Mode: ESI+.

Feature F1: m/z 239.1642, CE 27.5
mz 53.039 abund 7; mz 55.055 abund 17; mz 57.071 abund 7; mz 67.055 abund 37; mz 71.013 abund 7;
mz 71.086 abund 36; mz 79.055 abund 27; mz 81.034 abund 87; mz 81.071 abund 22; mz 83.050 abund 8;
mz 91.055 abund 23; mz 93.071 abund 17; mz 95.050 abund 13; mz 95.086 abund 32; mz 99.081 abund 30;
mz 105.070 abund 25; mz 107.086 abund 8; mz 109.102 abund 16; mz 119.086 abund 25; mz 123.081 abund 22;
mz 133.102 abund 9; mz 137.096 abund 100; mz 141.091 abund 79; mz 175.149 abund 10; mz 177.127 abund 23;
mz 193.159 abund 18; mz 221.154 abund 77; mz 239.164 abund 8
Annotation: Ion formula C14H23O3+; adduct and structure open.
Peak formulas, by exact mass: 239.164 = C14H23O3+ precursor | 221.154 = C14H21O2+ | 193.159 = C13H21O+ | 177.127 = C12H17O+ | 175.149 = C13H19+ | 141.091 = C8H13O2+ | 137.096 = C9H13O+ | 133.102 = C10H13+ | 123.081 = C8H11O+ | 119.086 = C9H11+ | 109.102 = C8H13+ | 107.086 = C8H11+ | 105.070 = C8H9+ | 99.081 = C6H11O+ | 95.086 = C7H11+ | 95.050 = C6H7O+ | 93.071 = C7H9+ | 91.055 = C7H7+ | 83.050 = C5H7O+ | 81.071 = C6H9+ | 81.034 = C5H5O+ | 79.055 = C6H7+ | 71.086 = C5H11+ | 71.013 = C3H3O2+ | 67.055 = C5H7+ | 57.071 = C4H9+ | 55.055 = C4H7+ | 53.039 = C4H5+

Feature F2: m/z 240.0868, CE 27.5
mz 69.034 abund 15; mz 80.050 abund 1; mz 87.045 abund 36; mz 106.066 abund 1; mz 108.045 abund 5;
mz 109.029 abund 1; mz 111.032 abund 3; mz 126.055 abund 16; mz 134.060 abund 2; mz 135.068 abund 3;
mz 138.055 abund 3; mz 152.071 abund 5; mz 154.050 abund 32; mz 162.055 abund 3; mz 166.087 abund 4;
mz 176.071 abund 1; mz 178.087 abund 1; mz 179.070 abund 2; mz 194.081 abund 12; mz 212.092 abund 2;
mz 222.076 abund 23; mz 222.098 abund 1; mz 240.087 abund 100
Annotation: Ion C11H14NO5+, likely [M+H]+ of C11H13NO5; structure open.
Peak formulas, by exact mass: 240.087 = C11H14NO5+ precursor | 222.076 = C11H12NO4+ | 212.092 = C10H14NO4+ | 194.081 = C10H12NO3+ | 179.070 = C10H11O3+ | 166.087 = C9H12NO2+ | 162.055 = C9H8NO2+ | 154.050 = C7H8NO3+ | 152.071 = C8H10NO2+ | 138.055 = C7H8NO2+ | 134.060 = C8H8NO+ | 126.055 = C6H8NO2+ | 108.045 = C6H6NO+ | 87.045 = C4H7O2+ | 80.050 = C5H6N+ | 69.034 = C4H5O+

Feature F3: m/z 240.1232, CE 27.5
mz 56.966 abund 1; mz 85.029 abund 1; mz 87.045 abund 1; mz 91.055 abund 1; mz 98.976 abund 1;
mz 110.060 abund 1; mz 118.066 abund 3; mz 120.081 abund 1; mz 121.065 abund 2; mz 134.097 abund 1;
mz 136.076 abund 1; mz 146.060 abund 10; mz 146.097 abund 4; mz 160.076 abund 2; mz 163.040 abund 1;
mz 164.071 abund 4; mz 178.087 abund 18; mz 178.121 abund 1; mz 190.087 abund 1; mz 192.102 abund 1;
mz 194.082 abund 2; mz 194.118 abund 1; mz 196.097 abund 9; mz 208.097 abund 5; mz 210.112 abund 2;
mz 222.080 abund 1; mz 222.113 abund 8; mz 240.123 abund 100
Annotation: Ion C12H18NO4+, likely [M+H]+ of C12H17NO4; structure open.
Peak formulas, by exact mass: 240.123 = C12H18NO4+ precursor | 222.113 = C12H16NO3+ | 210.112 = C11H16NO3+ | 208.097 = C11H14NO3+ | 196.097 = C10H14NO3+ | 194.118 = C11H16NO2+ | 194.082 = C10H12NO3+ | 192.102 = C11H14NO2+ | 190.087 = C11H12NO2+ | 178.087 = C10H12NO2+ | 164.071 = C9H10NO2+ | 163.040 = C9H7O3+ | 160.076 = C10H10NO+ | 146.097 = C10H12N+ | 146.060 = C9H8NO+ | 136.076 = C8H10NO+ | 134.097 = C9H12N+ | 121.065 = C8H9O+ | 120.081 = C8H10N+ | 118.066 = C8H8N+ | 110.060 = C6H8NO+ | 91.055 = C7H7+ | 87.045 = C4H7O2+ | 85.029 = C4H5O2+

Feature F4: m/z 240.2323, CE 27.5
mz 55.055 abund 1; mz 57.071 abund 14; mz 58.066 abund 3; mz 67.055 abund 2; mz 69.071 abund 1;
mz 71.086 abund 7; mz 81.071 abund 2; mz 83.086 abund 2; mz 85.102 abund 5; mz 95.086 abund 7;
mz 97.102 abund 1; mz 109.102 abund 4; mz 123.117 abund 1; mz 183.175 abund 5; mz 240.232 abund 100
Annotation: Ion formula C15H30NO+; adduct and structure open.
Chance of each structure for C15H31NO2 [M+H-H2O]+: Lauric isopropanolamide, CCCCCCCCCCCC(=O)NCC(C)O (15%) | N-(3-hydroxypropyl)dodecanamide, CCCCCCCCCCCC(=O)NCCCO (8%) | none of these (77%)
Peak formulas, by exact mass: 240.232 = C15H30NO+ precursor | 183.175 = C12H23O+ | 123.117 = C9H15+ | 109.102 = C8H13+ | 97.102 = C7H13+ | 95.086 = C7H11+ | 85.102 = C6H13+ | 83.086 = C6H11+ | 81.071 = C6H9+ | 71.086 = C5H11+ | 69.071 = C5H9+ | 67.055 = C5H7+ | 58.066 = C3H8N+ | 57.071 = C4H9+ | 55.055 = C4H7+

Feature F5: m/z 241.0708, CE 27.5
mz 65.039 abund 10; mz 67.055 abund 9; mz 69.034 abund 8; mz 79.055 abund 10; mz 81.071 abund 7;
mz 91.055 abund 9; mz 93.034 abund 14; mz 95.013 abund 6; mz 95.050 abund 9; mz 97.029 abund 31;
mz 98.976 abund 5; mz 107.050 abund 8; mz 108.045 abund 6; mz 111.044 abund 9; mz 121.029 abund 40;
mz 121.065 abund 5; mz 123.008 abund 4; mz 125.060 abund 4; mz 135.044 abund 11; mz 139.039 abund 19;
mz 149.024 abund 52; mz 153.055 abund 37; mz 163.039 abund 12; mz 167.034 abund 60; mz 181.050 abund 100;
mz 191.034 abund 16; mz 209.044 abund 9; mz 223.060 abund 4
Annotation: Ion C11H13O6+, likely [M+H]+ of C11H12O6; structure open.
Peak formulas, by exact mass: 223.060 = C11H11O5+ | 209.044 = C10H9O5+ | 191.034 = C10H7O4+ | 181.050 = C9H9O4+ | 167.034 = C8H7O4+ | 163.039 = C9H7O3+ | 153.055 = C8H9O3+ | 149.024 = C8H5O3+ | 139.039 = C7H7O3+ | 135.044 = C8H7O2+ | 125.060 = C7H9O2+ | 121.065 = C8H9O+ | 121.029 = C7H5O2+ | 111.044 = C6H7O2+ | 107.050 = C7H7O+ | 97.029 = C5H5O2+ | 95.050 = C6H7O+ | 95.013 = C5H3O2+ | 93.034 = C6H5O+ | 91.055 = C7H7+ | 81.071 = C6H9+ | 79.055 = C6H7+ | 69.034 = C4H5O+ | 67.055 = C5H7+ | 65.039 = C5H5+

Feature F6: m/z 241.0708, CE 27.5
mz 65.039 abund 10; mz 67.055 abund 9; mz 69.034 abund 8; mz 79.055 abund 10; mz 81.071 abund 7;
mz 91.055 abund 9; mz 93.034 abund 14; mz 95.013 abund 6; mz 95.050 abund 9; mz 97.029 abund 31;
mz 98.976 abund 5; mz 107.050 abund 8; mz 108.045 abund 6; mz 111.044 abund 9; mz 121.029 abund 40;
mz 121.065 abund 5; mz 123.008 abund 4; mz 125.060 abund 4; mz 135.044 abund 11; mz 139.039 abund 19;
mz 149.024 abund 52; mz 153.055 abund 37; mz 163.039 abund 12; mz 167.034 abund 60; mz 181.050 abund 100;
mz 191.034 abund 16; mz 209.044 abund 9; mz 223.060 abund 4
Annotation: Ion C11H13O6+, likely [M+H]+ of C11H12O6; structure open.
Peak formulas, by exact mass: 223.060 = C11H11O5+ | 209.044 = C10H9O5+ | 191.034 = C10H7O4+ | 181.050 = C9H9O4+ | 167.034 = C8H7O4+ | 163.039 = C9H7O3+ | 153.055 = C8H9O3+ | 149.024 = C8H5O3+ | 139.039 = C7H7O3+ | 135.044 = C8H7O2+ | 125.060 = C7H9O2+ | 121.065 = C8H9O+ | 121.029 = C7H5O2+ | 111.044 = C6H7O2+ | 107.050 = C7H7O+ | 97.029 = C5H5O2+ | 95.050 = C6H7O+ | 95.013 = C5H3O2+ | 93.034 = C6H5O+ | 91.055 = C7H7+ | 81.071 = C6H9+ | 79.055 = C6H7+ | 69.034 = C4H5O+ | 67.055 = C5H7+ | 65.039 = C5H5+

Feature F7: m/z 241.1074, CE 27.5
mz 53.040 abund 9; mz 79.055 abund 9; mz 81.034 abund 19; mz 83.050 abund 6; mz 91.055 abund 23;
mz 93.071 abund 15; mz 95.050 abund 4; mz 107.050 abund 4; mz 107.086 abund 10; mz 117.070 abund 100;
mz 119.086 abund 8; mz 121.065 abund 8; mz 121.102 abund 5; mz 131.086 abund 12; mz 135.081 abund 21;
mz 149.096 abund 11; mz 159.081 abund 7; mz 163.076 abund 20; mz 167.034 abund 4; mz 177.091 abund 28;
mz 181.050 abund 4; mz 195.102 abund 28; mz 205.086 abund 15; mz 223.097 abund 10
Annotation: Ion C12H17O5+, likely [M+H]+ of C12H16O5; structure open.
Peak formulas, by exact mass: 223.097 = C12H15O4+ | 205.086 = C12H13O3+ | 195.102 = C11H15O3+ | 177.091 = C11H13O2+ | 163.076 = C10H11O2+ | 159.081 = C11H11O+ | 149.096 = C10H13O+ | 135.081 = C9H11O+ | 131.086 = C10H11+ | 121.102 = C9H13+ | 121.065 = C8H9O+ | 119.086 = C9H11+ | 117.070 = C9H9+ | 107.086 = C8H11+ | 107.050 = C7H7O+ | 95.050 = C6H7O+ | 93.071 = C7H9+ | 91.055 = C7H7+ | 83.050 = C5H7O+ | 81.034 = C5H5O+ | 79.055 = C6H7+ | 53.040 = C4H5+

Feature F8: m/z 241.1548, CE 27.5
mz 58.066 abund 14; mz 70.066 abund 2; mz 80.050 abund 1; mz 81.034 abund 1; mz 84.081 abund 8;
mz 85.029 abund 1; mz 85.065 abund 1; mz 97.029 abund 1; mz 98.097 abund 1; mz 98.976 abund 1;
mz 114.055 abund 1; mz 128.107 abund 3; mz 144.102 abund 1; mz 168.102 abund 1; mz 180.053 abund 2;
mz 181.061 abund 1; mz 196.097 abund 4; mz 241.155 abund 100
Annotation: Ion formula C12H21N2O3+; adduct and structure open. Likely class: Carboxylic acids and derivatives.
Chance of each structure: N,N-dimethyl-prolyl-proline, C[N+]1(C)CCCC1C(=O)N1CCCC1C(=O)O as [M]+ (30%) | CN(C)CCC=CC(=O)N1CCCC1C(=O)O as [M+H]+ (in silico) (3%) | none of these (67%)
Peak formulas, by exact mass: 241.155 = C12H21N2O3+ precursor | 196.097 = C10H14NO3+ | 168.102 = C9H14NO2+ | 144.102 = C7H14NO2+ | 128.107 = C7H14NO+ | 98.097 = C6H12N+ | 85.029 = C4H5O2+ | 84.081 = C5H10N+ | 81.034 = C5H5O+ | 80.050 = C5H6N+ | 70.066 = C4H8N+ | 58.066 = C3H8N+

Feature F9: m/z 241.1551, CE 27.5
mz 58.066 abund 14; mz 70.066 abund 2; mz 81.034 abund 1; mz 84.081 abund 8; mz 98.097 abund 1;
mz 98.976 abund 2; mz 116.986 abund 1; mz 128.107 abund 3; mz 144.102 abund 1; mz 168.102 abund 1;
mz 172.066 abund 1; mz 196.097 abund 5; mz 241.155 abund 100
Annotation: Ion formula C12H21N2O3+; adduct and structure open. Likely class: Carboxylic acids and derivatives.
Chance of each structure: N,N-dimethyl-prolyl-proline, C[N+]1(C)CCCC1C(=O)N1CCCC1C(=O)O as [M]+ (30%) | CN(C)CCC=CC(=O)N1CCCC1C(=O)O as [M+H]+ (in silico) (3%) | none of these (67%)
Peak formulas, by exact mass: 241.155 = C12H21N2O3+ precursor | 196.097 = C10H14NO3+ | 168.102 = C9H14NO2+ | 144.102 = C7H14NO2+ | 128.107 = C7H14NO+ | 98.097 = C6H12N+ | 84.081 = C5H10N+ | 81.034 = C5H5O+ | 70.066 = C4H8N+ | 58.066 = C3H8N+

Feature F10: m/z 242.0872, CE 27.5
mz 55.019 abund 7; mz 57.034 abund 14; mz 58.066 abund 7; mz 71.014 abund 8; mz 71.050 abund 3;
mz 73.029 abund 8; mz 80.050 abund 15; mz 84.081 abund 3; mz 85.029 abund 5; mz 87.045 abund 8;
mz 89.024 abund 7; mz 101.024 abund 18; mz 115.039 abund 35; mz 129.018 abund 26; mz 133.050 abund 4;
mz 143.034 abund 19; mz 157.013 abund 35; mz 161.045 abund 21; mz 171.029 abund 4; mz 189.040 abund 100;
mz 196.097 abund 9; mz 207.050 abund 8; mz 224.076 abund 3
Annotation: Ion C7H16NO8+, likely [M+NH4]+ of C7H12O8; structure open.
Chance of each structure for C7H12O8 [M+NH4]+: 2,3,5-trihydroxy-4-methoxyhexanedioic acid, COC(C(O)C(=O)O)C(O)C(O)C(=O)O (7%) | 3,4,5,6-tetrahydroxy-4-methoxyoxane-2-carboxylic acid, COC1(O)C(O)C(O)OC(C(=O)O)C1O (4%) | 3,4,5,6-tetrahydroxy-3-methoxyoxane-2-carboxylic acid, COC1(O)C(C(=O)O)OC(O)C(O)C1O (4%) | 2,3,4-trihydroxy-5-methoxyhexanedioic acid, COC(C(=O)O)C(O)C(O)C(O)C(=O)O (in silico) (3%) | none of these (82%)
Peak formulas, by exact mass: 207.050 = C7H11O7+ | 189.040 = C7H9O6+ | 171.029 = C7H7O5+ | 161.045 = C6H9O5+ | 157.013 = C6H5O5+ | 143.034 = C6H7O4+ | 133.050 = C5H9O4+ | 129.018 = C5H5O4+ | 115.039 = C5H7O3+ | 101.024 = C4H5O3+ | 89.024 = C3H5O3+ | 87.045 = C4H7O2+ | 85.029 = C4H5O2+ | 73.029 = C3H5O2+ | 71.014 = C3H3O2+ | 57.034 = C3H5O+ | 55.019 = C3H3O+

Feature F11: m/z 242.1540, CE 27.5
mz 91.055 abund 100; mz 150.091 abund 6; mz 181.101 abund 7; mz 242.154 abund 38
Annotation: Ion formula C16H20NO+; adduct and structure open. Likely class: Benzene and substituted derivatives.
Peak formulas, by exact mass: 242.154 = C16H20NO+ precursor | 181.101 = C14H13+ | 150.091 = C9H12NO+ | 91.055 = C7H7+

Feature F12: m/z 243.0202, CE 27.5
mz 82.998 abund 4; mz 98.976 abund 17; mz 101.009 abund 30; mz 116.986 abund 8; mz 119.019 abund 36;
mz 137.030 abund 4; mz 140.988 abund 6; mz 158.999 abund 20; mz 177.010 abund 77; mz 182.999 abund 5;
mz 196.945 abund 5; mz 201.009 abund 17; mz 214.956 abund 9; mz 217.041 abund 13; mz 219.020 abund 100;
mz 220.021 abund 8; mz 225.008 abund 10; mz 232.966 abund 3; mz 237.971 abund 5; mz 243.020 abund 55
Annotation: No annotation.

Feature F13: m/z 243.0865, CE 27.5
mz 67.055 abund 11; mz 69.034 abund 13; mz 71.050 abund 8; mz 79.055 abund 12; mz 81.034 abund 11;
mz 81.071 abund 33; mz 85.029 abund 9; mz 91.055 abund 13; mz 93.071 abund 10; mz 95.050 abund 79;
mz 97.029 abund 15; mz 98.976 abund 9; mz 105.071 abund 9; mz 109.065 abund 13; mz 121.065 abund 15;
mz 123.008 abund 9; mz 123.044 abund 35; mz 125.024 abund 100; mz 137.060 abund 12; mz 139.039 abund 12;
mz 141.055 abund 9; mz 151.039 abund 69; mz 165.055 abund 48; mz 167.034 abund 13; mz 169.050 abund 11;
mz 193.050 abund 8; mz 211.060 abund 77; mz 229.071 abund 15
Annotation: Ion C11H15O6+, likely [M+H]+ of C11H14O6; structure open.
Chance of each structure for C11H14O6 [M+H]+: Elenolic acid, COC(=O)C1=COC(C)C(C=O)C1CC(=O)O (12%) | none of these (88%)
Peak formulas, by exact mass: 229.071 = C10H13O6+ | 211.060 = C10H11O5+ | 193.050 = C10H9O4+ | 169.050 = C8H9O4+ | 167.034 = C8H7O4+ | 165.055 = C9H9O3+ | 151.039 = C8H7O3+ | 141.055 = C7H9O3+ | 139.039 = C7H7O3+ | 137.060 = C8H9O2+ | 125.024 = C6H5O3+ | 123.044 = C7H7O2+ | 121.065 = C8H9O+ | 109.065 = C7H9O+ | 105.071 = C8H9+ | 97.029 = C5H5O2+ | 95.050 = C6H7O+ | 93.071 = C7H9+ | 91.055 = C7H7+ | 85.029 = C4H5O2+ | 81.071 = C6H9+ | 81.034 = C5H5O+ | 79.055 = C6H7+ | 71.050 = C4H7O+ | 69.034 = C4H5O+ | 67.055 = C5H7+

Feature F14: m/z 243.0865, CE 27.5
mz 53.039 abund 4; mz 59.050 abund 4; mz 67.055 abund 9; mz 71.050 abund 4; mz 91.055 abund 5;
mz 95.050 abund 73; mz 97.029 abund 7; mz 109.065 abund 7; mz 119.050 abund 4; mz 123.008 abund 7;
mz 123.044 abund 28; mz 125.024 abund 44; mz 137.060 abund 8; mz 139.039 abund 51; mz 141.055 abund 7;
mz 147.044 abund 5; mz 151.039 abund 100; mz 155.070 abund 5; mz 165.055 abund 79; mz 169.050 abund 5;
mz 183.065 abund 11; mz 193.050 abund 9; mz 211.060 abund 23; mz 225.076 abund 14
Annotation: Ion C11H15O6+, likely [M+H]+ of C11H14O6; structure open. Likely class: Prenol lipids.
Chance of each structure for C11H14O6 [M+H]+: Elenolic acid, COC(=O)C1=COC(C)C(C=O)C1CC(=O)O (12%) | CC=C1C(O)OC=C(C(=O)OC)C1CC(=O)O (in silico) (4%) | none of these (84%)
Peak formulas, by exact mass: 225.076 = C11H13O5+ | 211.060 = C10H11O5+ | 193.050 = C10H9O4+ | 183.065 = C9H11O4+ | 169.050 = C8H9O4+ | 165.055 = C9H9O3+ | 155.070 = C8H11O3+ | 151.039 = C8H7O3+ | 147.044 = C9H7O2+ | 141.055 = C7H9O3+ | 139.039 = C7H7O3+ | 137.060 = C8H9O2+ | 125.024 = C6H5O3+ | 123.044 = C7H7O2+ | 109.065 = C7H9O+ | 97.029 = C5H5O2+ | 95.050 = C6H7O+ | 91.055 = C7H7+ | 71.050 = C4H7O+ | 67.055 = C5H7+

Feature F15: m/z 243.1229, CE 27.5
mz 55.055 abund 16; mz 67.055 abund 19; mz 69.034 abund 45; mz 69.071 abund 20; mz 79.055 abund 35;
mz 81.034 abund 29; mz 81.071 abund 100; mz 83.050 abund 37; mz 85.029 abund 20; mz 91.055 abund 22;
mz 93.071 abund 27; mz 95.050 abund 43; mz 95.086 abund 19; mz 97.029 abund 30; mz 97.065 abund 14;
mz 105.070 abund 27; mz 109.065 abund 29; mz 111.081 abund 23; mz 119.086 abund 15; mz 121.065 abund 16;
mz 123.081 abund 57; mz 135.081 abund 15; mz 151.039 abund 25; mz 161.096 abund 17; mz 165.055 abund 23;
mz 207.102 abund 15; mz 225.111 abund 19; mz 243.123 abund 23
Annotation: Ion formula C12H19O5+; adduct and structure open.
Peak formulas, by exact mass: 243.123 = C12H19O5+ precursor | 207.102 = C12H15O3+ | 165.055 = C9H9O3+ | 161.096 = C11H13O+ | 135.081 = C9H11O+ | 123.081 = C8H11O+ | 121.065 = C8H9O+ | 119.086 = C9H11+ | 111.081 = C7H11O+ | 109.065 = C7H9O+ | 105.070 = C8H9+ | 97.065 = C6H9O+ | 97.029 = C5H5O2+ | 95.086 = C7H11+ | 95.050 = C6H7O+ | 93.071 = C7H9+ | 91.055 = C7H7+ | 85.029 = C4H5O2+ | 83.050 = C5H7O+ | 81.071 = C6H9+ | 81.034 = C5H5O+ | 79.055 = C6H7+ | 69.071 = C5H9+ | 69.034 = C4H5O+ | 67.055 = C5H7+ | 55.055 = C4H7+

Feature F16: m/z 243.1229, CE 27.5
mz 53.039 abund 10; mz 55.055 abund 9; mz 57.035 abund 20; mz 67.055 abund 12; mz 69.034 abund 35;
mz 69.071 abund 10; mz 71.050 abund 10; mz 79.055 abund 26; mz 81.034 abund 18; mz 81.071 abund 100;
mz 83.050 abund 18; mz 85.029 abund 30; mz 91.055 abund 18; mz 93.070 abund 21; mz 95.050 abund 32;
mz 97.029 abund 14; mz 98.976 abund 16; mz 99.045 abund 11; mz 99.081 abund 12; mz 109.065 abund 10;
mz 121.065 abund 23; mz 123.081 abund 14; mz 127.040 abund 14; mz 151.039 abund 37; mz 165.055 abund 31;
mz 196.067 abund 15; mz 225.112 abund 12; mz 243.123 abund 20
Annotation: Ion formula C12H19O5+; adduct and structure open.
Peak formulas, by exact mass: 243.123 = C12H19O5+ precursor | 225.112 = C12H17O4+ | 165.055 = C9H9O3+ | 127.040 = C6H7O3+ | 123.081 = C8H11O+ | 121.065 = C8H9O+ | 109.065 = C7H9O+ | 99.081 = C6H11O+ | 99.045 = C5H7O2+ | 97.029 = C5H5O2+ | 95.050 = C6H7O+ | 93.070 = C7H9+ | 91.055 = C7H7+ | 85.029 = C4H5O2+ | 83.050 = C5H7O+ | 81.071 = C6H9+ | 81.034 = C5H5O+ | 79.055 = C6H7+ | 71.050 = C4H7O+ | 69.071 = C5H9+ | 69.034 = C4H5O+ | 67.055 = C5H7+ | 57.035 = C3H5O+ | 55.055 = C4H7+ | 53.039 = C4H5+

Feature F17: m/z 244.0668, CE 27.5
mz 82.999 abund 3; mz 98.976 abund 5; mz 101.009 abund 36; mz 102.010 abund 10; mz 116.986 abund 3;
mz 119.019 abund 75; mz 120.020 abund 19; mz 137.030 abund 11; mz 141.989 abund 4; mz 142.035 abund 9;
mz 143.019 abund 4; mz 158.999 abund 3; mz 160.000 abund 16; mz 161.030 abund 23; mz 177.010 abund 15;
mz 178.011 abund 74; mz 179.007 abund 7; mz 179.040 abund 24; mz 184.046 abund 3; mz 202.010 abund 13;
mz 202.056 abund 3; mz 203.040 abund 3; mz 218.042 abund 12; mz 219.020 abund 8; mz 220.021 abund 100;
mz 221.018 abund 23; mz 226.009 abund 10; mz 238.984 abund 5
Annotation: Not annotated.

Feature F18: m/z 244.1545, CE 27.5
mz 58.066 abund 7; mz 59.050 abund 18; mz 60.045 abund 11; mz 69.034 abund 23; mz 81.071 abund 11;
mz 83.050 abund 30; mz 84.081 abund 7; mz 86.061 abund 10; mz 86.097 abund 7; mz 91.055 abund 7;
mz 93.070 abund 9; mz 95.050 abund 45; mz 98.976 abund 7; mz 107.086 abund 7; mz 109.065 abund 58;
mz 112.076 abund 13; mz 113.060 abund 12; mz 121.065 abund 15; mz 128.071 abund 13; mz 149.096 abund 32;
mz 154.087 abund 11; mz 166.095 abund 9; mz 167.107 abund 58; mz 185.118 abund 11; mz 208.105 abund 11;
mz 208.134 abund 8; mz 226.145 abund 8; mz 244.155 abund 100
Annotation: Ion formula C12H22NO4+; adduct and structure open.
Peak formulas, by exact mass: 244.155 = C12H22NO4+ precursor | 226.145 = C12H20NO3+ | 208.134 = C12H18NO2+ | 185.118 = C10H17O3+ | 167.107 = C10H15O2+ | 154.087 = C8H12NO2+ | 149.096 = C10H13O+ | 128.071 = C6H10NO2+ | 121.065 = C8H9O+ | 113.060 = C6H9O2+ | 112.076 = C6H10NO+ | 109.065 = C7H9O+ | 107.086 = C8H11+ | 95.050 = C6H7O+ | 93.070 = C7H9+ | 91.055 = C7H7+ | 86.097 = C5H12N+ | 86.061 = C4H8NO+ | 84.081 = C5H10N+ | 83.050 = C5H7O+ | 81.071 = C6H9+ | 69.034 = C4H5O+ | 60.045 = C2H6NO+ | 59.050 = C3H7O+ | 58.066 = C3H8N+

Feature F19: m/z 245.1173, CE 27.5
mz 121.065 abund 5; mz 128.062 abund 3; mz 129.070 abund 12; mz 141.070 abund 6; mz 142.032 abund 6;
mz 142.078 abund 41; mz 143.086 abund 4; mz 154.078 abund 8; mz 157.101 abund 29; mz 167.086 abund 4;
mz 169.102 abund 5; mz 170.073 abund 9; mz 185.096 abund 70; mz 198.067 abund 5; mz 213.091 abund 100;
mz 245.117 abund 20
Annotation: Ion formula C15H17O3+; adduct and structure open.
Peak formulas, by exact mass: 245.117 = C15H17O3+ precursor | 213.091 = C14H13O2+ | 185.096 = C13H13O+ | 169.102 = C13H13+ | 167.086 = C13H11+ | 157.101 = C12H13+ | 143.086 = C11H11+ | 142.078 = C11H10+• | 141.070 = C11H9+ | 129.070 = C10H9+ | 121.065 = C8H9O+

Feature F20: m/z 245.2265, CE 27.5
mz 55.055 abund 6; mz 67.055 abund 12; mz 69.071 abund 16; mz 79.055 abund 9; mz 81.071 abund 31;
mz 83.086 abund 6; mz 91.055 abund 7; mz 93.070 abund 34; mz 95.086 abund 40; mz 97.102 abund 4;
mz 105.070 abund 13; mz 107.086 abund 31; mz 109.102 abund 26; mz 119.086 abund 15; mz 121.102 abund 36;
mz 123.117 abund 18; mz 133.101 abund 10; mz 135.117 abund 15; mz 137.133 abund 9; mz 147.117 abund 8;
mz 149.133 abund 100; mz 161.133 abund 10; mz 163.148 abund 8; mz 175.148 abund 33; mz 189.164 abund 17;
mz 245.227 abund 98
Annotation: Ion formula C18H29+; adduct and structure open.
Peak formulas, by exact mass: 245.227 = C18H29+ precursor | 189.164 = C14H21+ | 175.148 = C13H19+ | 163.148 = C12H19+ | 161.133 = C12H17+ | 149.133 = C11H17+ | 147.117 = C11H15+ | 137.133 = C10H17+ | 135.117 = C10H15+ | 133.101 = C10H13+ | 123.117 = C9H15+ | 121.102 = C9H13+ | 119.086 = C9H11+ | 109.102 = C8H13+ | 107.086 = C8H11+ | 105.070 = C8H9+ | 97.102 = C7H13+ | 95.086 = C7H11+ | 93.070 = C7H9+ | 91.055 = C7H7+ | 83.086 = C6H11+ | 81.071 = C6H9+ | 79.055 = C6H7+ | 69.071 = C5H9+ | 67.055 = C5H7+ | 55.055 = C4H7+

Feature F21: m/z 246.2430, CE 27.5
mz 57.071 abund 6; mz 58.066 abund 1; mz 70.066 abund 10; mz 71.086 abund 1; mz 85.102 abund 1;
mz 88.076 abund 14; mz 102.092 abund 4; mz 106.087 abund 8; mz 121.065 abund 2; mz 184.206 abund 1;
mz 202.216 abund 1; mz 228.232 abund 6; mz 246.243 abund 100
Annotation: Ion formula C14H32NO2+; adduct and structure open.
Peak formulas, by exact mass: 246.243 = C14H32NO2+ precursor | 228.232 = C14H30NO+ | 202.216 = C12H28NO+ | 184.206 = C12H26N+ | 85.102 = C6H13+ | 71.086 = C5H11+ | 57.071 = C4H9+

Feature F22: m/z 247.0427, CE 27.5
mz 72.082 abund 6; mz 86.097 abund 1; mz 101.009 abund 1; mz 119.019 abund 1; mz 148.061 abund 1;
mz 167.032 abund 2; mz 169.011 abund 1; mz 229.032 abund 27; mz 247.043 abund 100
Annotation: Unassigned.

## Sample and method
Study organism: Osmanthus fragrans
Instrument: Q Exactive
Data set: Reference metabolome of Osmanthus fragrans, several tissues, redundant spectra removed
